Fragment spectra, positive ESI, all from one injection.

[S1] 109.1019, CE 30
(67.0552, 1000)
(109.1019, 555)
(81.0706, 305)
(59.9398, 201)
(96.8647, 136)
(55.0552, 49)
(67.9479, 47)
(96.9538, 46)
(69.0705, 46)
Composition C8H13+; not identified further. (p = 1.00).

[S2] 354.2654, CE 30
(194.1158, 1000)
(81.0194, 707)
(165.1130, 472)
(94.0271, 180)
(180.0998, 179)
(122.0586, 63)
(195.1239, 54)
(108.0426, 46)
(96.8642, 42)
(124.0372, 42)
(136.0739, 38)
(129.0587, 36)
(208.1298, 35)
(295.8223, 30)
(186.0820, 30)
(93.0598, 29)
No annotation.

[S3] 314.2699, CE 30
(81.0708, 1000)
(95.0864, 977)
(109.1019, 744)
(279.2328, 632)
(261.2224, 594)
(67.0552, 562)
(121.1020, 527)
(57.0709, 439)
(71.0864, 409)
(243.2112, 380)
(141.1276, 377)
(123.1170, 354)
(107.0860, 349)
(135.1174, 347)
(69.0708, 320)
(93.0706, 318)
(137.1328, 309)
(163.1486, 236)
Composition C18H36NO3+; not identified further. (p = 1.00).

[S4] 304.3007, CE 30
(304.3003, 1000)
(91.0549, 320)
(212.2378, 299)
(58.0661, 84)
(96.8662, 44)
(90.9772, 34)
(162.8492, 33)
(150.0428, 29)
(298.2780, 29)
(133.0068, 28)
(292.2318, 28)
[M]+ of C21H38N: Benzododecinium, CCCCCCCCCCCC[N+](C)(C)Cc1ccccc1, or an isomer much like it. (p = 0.93).
Possible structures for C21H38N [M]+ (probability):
Benzododecinium, CCCCCCCCCCCC[N+](C)(C)Cc1ccccc1, p=93%
other, p=7%

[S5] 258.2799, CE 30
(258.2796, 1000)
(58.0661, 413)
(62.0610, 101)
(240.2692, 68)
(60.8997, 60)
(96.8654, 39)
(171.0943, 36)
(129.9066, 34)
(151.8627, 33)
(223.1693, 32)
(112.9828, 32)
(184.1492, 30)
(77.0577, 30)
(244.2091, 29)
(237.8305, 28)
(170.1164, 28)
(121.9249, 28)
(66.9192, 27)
Composition C16H36NO+; not identified further. (p = 0.98).
